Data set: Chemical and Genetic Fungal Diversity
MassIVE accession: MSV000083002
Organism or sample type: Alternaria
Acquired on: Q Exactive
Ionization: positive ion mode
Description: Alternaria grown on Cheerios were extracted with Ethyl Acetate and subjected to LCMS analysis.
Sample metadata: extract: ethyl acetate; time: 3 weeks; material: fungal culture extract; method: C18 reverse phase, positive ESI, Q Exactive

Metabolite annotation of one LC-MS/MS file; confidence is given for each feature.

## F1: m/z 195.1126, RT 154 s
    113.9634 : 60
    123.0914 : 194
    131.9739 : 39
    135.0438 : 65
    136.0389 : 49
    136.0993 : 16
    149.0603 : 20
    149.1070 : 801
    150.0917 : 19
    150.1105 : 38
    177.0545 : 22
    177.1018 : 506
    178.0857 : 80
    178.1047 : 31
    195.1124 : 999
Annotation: Composition C10H15N2O2+; not identified further. Confidence 0.99.
Peaks: 123.0914 = C7H11N2+; 135.0438 = C8H7O2+; 136.0389 = C7H6NO2+; 149.1070 = C9H13N2+; 177.1018 = C10H13N2O+; 178.0857 = C10H12NO2+; 195.1124 = precursor
Possible structures for C10H14N2O2 [M+H]+ (probability): 11% 3-ethyl-4-(1H-imidazol-5-ylmethyl)oxolan-2-one, CCC1C(=O)OCC1Cc1cnc[nH]1; 7% Laccarin, CC(O)=C1C(O)=NC2C1=NCCC2C; 4% 3-(4,5,6,7-tetrahydro-1H-benzimidazol-2-yl)propanoic acid, O=C(O)CCc1nc2c([nH]1)CCCC2; 78% none of these

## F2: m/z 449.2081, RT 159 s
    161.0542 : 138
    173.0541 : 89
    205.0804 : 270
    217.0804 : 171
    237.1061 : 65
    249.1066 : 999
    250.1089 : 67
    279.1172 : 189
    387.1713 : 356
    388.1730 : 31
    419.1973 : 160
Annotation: Unknown.

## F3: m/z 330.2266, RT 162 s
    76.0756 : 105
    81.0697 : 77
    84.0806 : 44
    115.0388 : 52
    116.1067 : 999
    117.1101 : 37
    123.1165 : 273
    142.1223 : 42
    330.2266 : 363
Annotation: Likely formula C17H31NO5 ([M+H]+, ion C17H32NO5+). Class: Fatty Acyls. Confidence 0.97.
Peaks: 76.0756 = C3H10NO+; 81.0697 = C6H9+; 84.0806 = C5H10N+; 115.0388 = C5H7O3+; 116.1067 = C6H14NO+; 123.1165 = C9H15+; 142.1223 = C8H16NO+; 330.2266 = precursor
Possible structures for C17H31NO5 [M+H]+ (probability): 9% COCCN1C(C)(C)CC(OC(=O)CCCC(=O)O)CC1(C)C (in silico); 6% COCCN1C(C)(C)CC(OC(=O)CCC(=O)OC)CC1(C)C (in silico); 85% none of these

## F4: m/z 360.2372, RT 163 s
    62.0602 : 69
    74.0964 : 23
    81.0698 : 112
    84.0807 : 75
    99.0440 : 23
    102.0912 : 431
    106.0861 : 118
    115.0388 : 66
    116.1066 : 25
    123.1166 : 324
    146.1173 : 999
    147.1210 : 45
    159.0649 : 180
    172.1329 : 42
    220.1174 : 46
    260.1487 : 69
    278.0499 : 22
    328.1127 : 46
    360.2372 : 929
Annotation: Likely formula C18H33NO6 ([M+H]+, ion C18H34NO6+). Confidence 0.98.
Peaks: 62.0602 = C2H8NO+; 81.0698 = C6H9+; 84.0807 = C5H10N+; 102.0912 = C5H12NO+; 106.0861 = C4H12NO2+; 115.0388 = C5H7O3+; 123.1166 = C9H15+; 146.1173 = C7H16NO2+; 159.0649 = C7H11O4+; 172.1329 = C9H18NO2+; 220.1174 = C9H18NO5+; 260.1487 = C12H22NO5+; 360.2372 = precursor
Possible structures for C18H33NO6 [M+H]+ (probability): 4% COC(=O)CCC(=O)OC1CC(C)(C)N(OCC(C)(C)O)C(C)(C)C1; 3% CC(C)(O)CON1C(C)(C)CC(OC(=O)CCCC(=O)O)CC1(C)C; 3% CC1(C)CC(O)CC(C)(C)N1CCOCCOC(=O)CCCC(=O)O (in silico); 90% none of these

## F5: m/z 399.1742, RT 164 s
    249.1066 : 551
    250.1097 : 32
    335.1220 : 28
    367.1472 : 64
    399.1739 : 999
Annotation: No annotation.

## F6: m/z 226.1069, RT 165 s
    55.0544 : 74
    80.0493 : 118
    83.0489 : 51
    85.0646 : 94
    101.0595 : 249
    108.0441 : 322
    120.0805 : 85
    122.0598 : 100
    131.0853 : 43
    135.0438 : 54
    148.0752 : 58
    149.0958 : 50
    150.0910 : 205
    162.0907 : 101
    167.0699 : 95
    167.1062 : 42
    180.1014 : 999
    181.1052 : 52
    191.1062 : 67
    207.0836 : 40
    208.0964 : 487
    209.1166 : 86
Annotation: Likely formula C11H15NO4 ([M+H]+, ion C11H16NO4+). Confidence 0.99.
Peaks: 55.0544 = C4H7+; 80.0493 = C5H6N+; 83.0489 = C5H7O+; 85.0646 = C5H9O+; 101.0595 = C5H9O2+; 108.0441 = C6H6NO+; 120.0805 = C8H10N+; 122.0598 = C7H8NO+; 131.0853 = C10H11+; 135.0438 = C8H7O2+; 148.0752 = C9H10NO+; 149.0958 = C10H13O+; 150.0910 = C9H12NO+; 162.0907 = C10H12NO+; 167.0699 = C9H11O3+; 167.1062 = C10H15O2+; 180.1014 = C10H14NO2+; 208.0964 = C11H14NO3+
Possible structures for C11H15NO4 [M+H]+ (probability): 11% 5-[2-formyl-5-(hydroxymethyl)pyrrol-1-yl]pentanoic acid, O=Cc1ccc(CO)n1CCCCC(=O)O (in silico); 89% none of these

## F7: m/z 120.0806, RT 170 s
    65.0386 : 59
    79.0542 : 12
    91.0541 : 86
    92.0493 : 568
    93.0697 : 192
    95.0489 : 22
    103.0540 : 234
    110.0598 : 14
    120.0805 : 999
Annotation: Composition C8H10N+; not identified further. May be an in-source fragment. Confidence 1.00.
Peaks: 65.0386 = C5H5+; 91.0541 = C7H7+; 92.0493 = C6H6N+; 93.0697 = C7H9+; 103.0540 = C8H7+; 120.0805 = precursor

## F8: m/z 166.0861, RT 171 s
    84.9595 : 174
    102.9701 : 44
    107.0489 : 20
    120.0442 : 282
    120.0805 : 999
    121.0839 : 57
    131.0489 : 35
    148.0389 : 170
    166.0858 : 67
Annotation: Composition C9H12NO2+; not identified further. Class: Carboxylic acids and derivatives. May be an in-source fragment. Confidence 1.00.
Peaks: 120.0442 = C7H6NO+; 120.0805 = C8H10N+; 166.0858 = precursor

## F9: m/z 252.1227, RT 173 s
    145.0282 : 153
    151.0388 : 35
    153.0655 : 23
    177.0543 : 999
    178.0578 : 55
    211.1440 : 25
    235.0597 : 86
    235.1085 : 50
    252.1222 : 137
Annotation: Composition C13H18NO4+; not identified further. Class: Cinnamic acids and derivatives. Confidence 0.98.
Peaks: 177.0543 = C10H9O3+; 252.1222 = precursor

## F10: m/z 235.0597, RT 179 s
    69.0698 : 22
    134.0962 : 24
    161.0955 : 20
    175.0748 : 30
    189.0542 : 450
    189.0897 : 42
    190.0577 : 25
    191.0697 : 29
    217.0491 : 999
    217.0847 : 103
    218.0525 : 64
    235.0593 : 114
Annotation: Likely formula C12H10O5 ([M+H]+, ion C12H11O5+). Confidence 0.94.
Peaks: 189.0542 = C11H9O3+; 217.0491 = C12H9O4+; 235.0593 = precursor
Possible structures for C12H10O5 [M+H]+ (probability): 12% Cc1cc(=O)c2c(CC(=O)O)cc(O)cc2o1; 8% Anhydrobrazilic Acid, COc1ccc2c(=O)c(CC(=O)O)coc2c1; 4% 6-acetyl-5,7-dihydroxy-2-methylchromen-4-one, CC(=O)c1c(O)cc2oc(C)cc(=O)c2c1O; 76% none of these

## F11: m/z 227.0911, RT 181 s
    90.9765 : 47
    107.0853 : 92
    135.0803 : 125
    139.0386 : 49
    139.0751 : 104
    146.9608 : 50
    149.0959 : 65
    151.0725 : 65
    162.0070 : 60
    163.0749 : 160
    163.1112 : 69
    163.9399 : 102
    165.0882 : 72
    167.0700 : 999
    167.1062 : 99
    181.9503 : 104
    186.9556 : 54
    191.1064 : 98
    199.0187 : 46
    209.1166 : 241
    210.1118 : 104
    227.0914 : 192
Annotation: Likely formula C11H14O5 ([M+H]+, ion C11H15O5+). Confidence 0.91.
Peaks: 107.0853 = C8H11+; 135.0803 = C9H11O+; 139.0386 = C7H7O3+; 139.0751 = C8H11O2+; 149.0959 = C10H13O+; 163.0749 = C10H11O2+; 167.0700 = C9H11O3+; 227.0914 = precursor

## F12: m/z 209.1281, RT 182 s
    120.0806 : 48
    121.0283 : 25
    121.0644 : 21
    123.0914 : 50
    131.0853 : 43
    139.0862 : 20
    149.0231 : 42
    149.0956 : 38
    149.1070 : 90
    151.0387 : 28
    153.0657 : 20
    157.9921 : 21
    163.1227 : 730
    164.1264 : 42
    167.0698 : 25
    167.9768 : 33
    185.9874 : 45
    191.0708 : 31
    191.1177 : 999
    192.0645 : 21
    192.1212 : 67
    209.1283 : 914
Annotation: Composition C11H17N2O2+; not identified further. Confidence 0.99.
Peaks: 120.0806 = C8H10N+; 123.0914 = C7H11N2+; 131.0853 = C10H11+; 149.1070 = C9H13N2+; 163.1227 = C10H15N2+; 191.1177 = C11H15N2O+; 209.1283 = precursor

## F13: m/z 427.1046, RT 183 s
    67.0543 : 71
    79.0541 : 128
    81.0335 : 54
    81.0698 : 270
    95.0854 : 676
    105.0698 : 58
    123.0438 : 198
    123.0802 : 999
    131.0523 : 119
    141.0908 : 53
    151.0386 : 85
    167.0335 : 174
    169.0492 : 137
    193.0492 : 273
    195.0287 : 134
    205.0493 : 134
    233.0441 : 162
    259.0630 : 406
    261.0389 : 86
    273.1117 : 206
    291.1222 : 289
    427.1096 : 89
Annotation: Likely formula C19H22O9S ([M+H]+, ion C19H23O9S+). Class: Macrolides and analogues. Confidence 0.99.
Peaks: 67.0543 = C5H7+; 79.0541 = C6H7+; 81.0335 = C5H5O+; 81.0698 = C6H9+; 95.0854 = C7H11+; 105.0698 = C8H9+; 123.0438 = C7H7O2+; 123.0802 = C8H11O+; 131.0523 = C6H11OS+; 141.0908 = C8H13O2+; 151.0386 = C8H7O3+; 167.0335 = C8H7O4+; 169.0492 = C8H9O4+; 193.0492 = C10H9O4+; 195.0287 = C9H7O5+; 205.0493 = C11H9O4+; 233.0441 = C12H9O5+; 259.0630 = C11H15O5S+; 261.0389 = C13H9O6+; 273.1117 = C16H17O4+; 291.1222 = C16H19O5+; 427.1096 = precursor
Possible structures for C19H22O9S [M+H]+ (probability): 7% CC1CCCC(S(=O)CC(=O)C(=O)O)CC(=O)c2c(O)cc(O)cc2CC(=O)O1 (in silico); 5% Cyclosulfoxicurvularin, CC1CCCC2C(C(=O)c3c(O)cc(O)cc3CC(=O)O1)C(O)(C(=O)O)C[S+]2[O-]; 88% none of these

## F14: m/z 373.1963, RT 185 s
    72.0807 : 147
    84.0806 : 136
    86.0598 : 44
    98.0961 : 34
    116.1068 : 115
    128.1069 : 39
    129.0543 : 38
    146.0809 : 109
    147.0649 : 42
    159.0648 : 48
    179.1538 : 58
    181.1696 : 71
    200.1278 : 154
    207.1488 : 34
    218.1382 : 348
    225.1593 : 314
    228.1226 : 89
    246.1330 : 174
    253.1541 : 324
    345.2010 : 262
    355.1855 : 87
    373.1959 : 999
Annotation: Likely formula C17H28N2O7 ([M+H]+, ion C17H29N2O7+). Confidence 0.85.
Peaks: 72.0807 = C4H10N+; 84.0806 = C5H10N+; 86.0598 = C4H8NO+; 98.0961 = C6H12N+; 116.1068 = C6H14NO+; 128.1069 = C7H14NO+; 129.0543 = C6H9O3+; 146.0809 = C6H12NO3+; 147.0649 = C6H11O4+; 159.0648 = C7H11O4+; 179.1538 = C11H19N2+; 181.1696 = C11H21N2+; 200.1278 = C10H18NO3+; 207.1488 = C12H19N2O+; 218.1382 = C10H20NO4+; 225.1593 = C12H21N2O2+; 228.1226 = C11H18NO4+; 246.1330 = C11H20NO5+; 253.1541 = C13H21N2O3+; 345.2010 = C16H29N2O6+; 355.1855 = C17H27N2O6+; 373.1959 = precursor

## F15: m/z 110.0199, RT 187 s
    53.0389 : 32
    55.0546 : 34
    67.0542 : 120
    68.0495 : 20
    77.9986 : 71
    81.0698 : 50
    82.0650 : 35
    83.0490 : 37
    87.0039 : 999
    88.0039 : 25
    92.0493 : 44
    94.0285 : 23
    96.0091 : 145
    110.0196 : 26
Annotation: No confident match or formula.

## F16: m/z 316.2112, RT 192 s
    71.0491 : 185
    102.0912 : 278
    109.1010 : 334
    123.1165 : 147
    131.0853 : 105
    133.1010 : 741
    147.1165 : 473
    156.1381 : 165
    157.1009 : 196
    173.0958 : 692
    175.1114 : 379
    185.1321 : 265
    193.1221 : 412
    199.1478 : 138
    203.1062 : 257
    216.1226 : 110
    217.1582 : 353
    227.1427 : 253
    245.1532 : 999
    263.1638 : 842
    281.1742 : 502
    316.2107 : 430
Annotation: Composition C16H30NO5+; not identified further. Confidence 0.98.
Peaks: 71.0491 = C4H7O+; 109.1010 = C8H13+; 123.1165 = C9H15+; 131.0853 = C10H11+; 133.1010 = C10H13+; 147.1165 = C11H15+; 156.1381 = C9H18NO+; 157.1009 = C12H13+; 173.0958 = C12H13O+; 185.1321 = C14H17+; 199.1478 = C15H19+; 203.1062 = C13H15O2+; 216.1226 = C10H18NO4+; 217.1582 = C15H21O+; 227.1427 = C16H19O+; 245.1532 = C16H21O2+; 263.1638 = C16H23O3+; 281.1742 = C16H25O4+; 316.2107 = precursor

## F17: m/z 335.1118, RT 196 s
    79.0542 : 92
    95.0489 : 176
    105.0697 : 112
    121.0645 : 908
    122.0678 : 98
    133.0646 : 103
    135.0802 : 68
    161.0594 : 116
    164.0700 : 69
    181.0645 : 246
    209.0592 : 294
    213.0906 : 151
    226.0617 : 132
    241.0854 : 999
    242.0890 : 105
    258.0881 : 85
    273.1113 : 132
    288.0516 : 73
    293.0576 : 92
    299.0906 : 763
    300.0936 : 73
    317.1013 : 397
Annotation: Likely formula C17H18O7 ([M+H]+, ion C17H19O7+). Confidence 0.97.
Peaks: 79.0542 = C6H7+; 95.0489 = C6H7O+; 105.0697 = C8H9+; 121.0645 = C8H9O+; 133.0646 = C9H9O+; 135.0802 = C9H11O+; 161.0594 = C10H9O2+; 181.0645 = C13H9O+; 209.0592 = C14H9O2+; 213.0906 = C14H13O2+; 226.0617 = C14H10O3+•; 241.0854 = C15H13O3+; 273.1113 = C16H17O4+; 299.0906 = C17H15O5+; 317.1013 = C17H17O6+

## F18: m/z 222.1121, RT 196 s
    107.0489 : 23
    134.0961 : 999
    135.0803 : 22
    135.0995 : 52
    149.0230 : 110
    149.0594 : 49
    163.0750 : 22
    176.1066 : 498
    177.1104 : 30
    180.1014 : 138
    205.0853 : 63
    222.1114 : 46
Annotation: Composition C12H16NO3+; not identified further. Confidence 1.00.
Peaks: 134.0961 = C9H12N+; 149.0230 = C8H5O3+; 149.0594 = C9H9O2+; 176.1066 = C11H14NO+; 180.1014 = C10H14NO2+; 205.0853 = C12H13O3+; 222.1114 = precursor

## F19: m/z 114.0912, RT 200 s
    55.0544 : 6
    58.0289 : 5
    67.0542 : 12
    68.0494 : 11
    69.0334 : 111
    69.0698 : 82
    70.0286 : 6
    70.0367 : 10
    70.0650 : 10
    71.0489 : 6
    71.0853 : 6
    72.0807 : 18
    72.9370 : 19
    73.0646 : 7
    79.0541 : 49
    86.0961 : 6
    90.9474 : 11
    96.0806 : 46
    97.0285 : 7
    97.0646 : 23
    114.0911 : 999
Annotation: Composition C6H12NO+; not identified further. Confidence 1.00.
Peaks: 55.0544 = C4H7+; 58.0289 = C2H4NO+; 67.0542 = C5H7+; 68.0494 = C4H6N+; 69.0334 = C4H5O+; 69.0698 = C5H9+; 70.0286 = C3H4NO+; 70.0650 = C4H8N+; 71.0489 = C4H7O+; 71.0853 = C5H11+; 72.0807 = C4H10N+; 73.0646 = C4H9O+; 79.0541 = C6H7+; 86.0961 = C5H12N+; 96.0806 = C6H10N+; 97.0646 = C6H9O+; 114.0911 = precursor

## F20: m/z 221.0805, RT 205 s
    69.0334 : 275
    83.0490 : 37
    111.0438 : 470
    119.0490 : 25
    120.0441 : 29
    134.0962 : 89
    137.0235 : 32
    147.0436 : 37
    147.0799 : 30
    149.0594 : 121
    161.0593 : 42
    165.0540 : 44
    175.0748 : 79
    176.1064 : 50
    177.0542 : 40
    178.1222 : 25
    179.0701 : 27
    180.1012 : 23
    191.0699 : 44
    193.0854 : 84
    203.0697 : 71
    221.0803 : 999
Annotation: Composition C12H13O4+; not identified further. Confidence 0.99.
Peaks: 69.0334 = C4H5O+; 83.0490 = C5H7O+; 111.0438 = C6H7O2+; 119.0490 = C8H7O+; 137.0235 = C7H5O3+; 147.0436 = C9H7O2+; 147.0799 = C10H11O+; 149.0594 = C9H9O2+; 161.0593 = C10H9O2+; 165.0540 = C9H9O3+; 175.0748 = C11H11O2+; 177.0542 = C10H9O3+; 179.0701 = C10H11O3+; 191.0699 = C11H11O3+; 193.0854 = C11H13O3+; 203.0697 = C12H11O3+; 221.0803 = precursor

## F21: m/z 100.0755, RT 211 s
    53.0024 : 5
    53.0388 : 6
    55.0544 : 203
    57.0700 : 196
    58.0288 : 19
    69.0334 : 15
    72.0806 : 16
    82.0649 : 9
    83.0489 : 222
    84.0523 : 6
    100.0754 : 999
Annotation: Composition C5H10NO+; not identified further. Confidence 1.00.
Peaks: 55.0544 = C4H7+; 57.0700 = C4H9+; 58.0288 = C2H4NO+; 69.0334 = C4H5O+; 72.0806 = C4H10N+; 82.0649 = C5H8N+; 83.0489 = C5H7O+; 100.0754 = precursor

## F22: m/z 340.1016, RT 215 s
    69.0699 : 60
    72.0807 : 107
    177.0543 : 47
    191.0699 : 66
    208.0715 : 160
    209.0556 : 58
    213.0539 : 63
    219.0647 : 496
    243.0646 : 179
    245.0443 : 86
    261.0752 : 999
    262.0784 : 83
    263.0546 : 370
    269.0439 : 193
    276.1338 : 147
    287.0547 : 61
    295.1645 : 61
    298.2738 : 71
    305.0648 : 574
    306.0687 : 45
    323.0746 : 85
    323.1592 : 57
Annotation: Likely formula C15H14O8 ([M+NH4]+, ion C15H18NO8+). Confidence 0.96.
Peaks: 69.0699 = C5H9+; 177.0543 = C10H9O3+; 191.0699 = C11H11O3+; 213.0539 = C13H9O3+; 219.0647 = C12H11O4+; 243.0646 = C14H11O4+; 245.0443 = C13H9O5+; 261.0752 = C14H13O5+; 263.0546 = C13H11O6+; 269.0439 = C15H9O5+; 287.0547 = C15H11O6+; 305.0648 = C15H13O7+; 323.0746 = C15H15O8+
Possible structures for C15H14O8 [M+NH4]+ (probability): 30% COc1cc(O)c(C(=O)O)c(C2=CC(=O)OC2(C)CC(=O)O)c1; 16% COc1cc(O)c2c(c1)C1(CC(=O)O)OC(=O)CC1(C)OC2=O; 14% COc1cc(O)c2c(c1)C(=CC(=O)O)C(C)(CC(=O)O)OC2=O; 6% COc1cc(O)c2c(c1)C1(CC(=O)OC1(C)CC(=O)O)OC2=O; 34% none of these

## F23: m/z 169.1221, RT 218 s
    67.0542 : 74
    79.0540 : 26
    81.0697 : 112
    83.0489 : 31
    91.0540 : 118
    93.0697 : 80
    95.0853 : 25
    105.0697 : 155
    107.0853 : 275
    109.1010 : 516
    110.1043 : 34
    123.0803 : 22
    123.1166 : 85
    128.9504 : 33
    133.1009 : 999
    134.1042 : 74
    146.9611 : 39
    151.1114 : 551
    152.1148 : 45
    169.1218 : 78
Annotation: Composition C10H17O2+; not identified further. Confidence 1.00.
Peaks: 67.0542 = C5H7+; 81.0697 = C6H9+; 91.0540 = C7H7+; 93.0697 = C7H9+; 105.0697 = C8H9+; 107.0853 = C8H11+; 109.1010 = C8H13+; 123.1166 = C9H15+; 133.1009 = C10H13+; 151.1114 = C10H15O+; 169.1218 = precursor

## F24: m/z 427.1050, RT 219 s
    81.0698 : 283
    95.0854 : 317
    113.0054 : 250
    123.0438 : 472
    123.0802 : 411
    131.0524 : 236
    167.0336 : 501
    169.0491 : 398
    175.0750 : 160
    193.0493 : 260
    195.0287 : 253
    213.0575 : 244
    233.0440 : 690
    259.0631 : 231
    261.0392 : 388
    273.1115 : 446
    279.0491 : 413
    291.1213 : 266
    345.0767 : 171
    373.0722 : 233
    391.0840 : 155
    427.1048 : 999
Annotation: Composition C19H23O9S+; not identified further. Confidence 0.99.
Peaks: 81.0698 = C6H9+; 95.0854 = C7H11+; 113.0054 = C5H5OS+; 123.0438 = C7H7O2+; 123.0802 = C8H11O+; 131.0524 = C6H11OS+; 167.0336 = C8H7O4+; 169.0491 = C8H9O4+; 175.0750 = C11H11O2+; 193.0493 = C10H9O4+; 195.0287 = C9H7O5+; 213.0575 = C10H13O3S+; 233.0440 = C12H9O5+; 259.0631 = C11H15O5S+; 261.0392 = C13H9O6+; 273.1115 = C16H17O4+; 279.0491 = C13H11O7+; 291.1213 = C16H19O5+; 373.0722 = C19H17O6S+; 391.0840 = C19H19O7S+; 427.1048 = precursor

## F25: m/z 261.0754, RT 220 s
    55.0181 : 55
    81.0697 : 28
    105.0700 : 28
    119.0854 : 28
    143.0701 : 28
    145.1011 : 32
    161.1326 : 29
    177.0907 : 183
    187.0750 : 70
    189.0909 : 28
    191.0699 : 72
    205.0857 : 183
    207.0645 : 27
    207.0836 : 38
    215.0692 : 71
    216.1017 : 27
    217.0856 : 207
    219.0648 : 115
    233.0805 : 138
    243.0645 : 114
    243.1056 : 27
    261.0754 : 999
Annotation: Composition C14H13O5+; not identified further. Confidence 0.99.
Peaks: 55.0181 = C3H3O+; 81.0697 = C6H9+; 105.0700 = C8H9+; 145.1011 = C11H13+; 177.0907 = C11H13O2+; 187.0750 = C12H11O2+; 189.0909 = C12H13O2+; 191.0699 = C11H11O3+; 205.0857 = C12H13O3+; 207.0645 = C11H11O4+; 215.0692 = C13H11O3+; 217.0856 = C13H13O3+; 219.0648 = C12H11O4+; 233.0805 = C13H13O4+; 243.0645 = C14H11O4+; 261.0754 = precursor
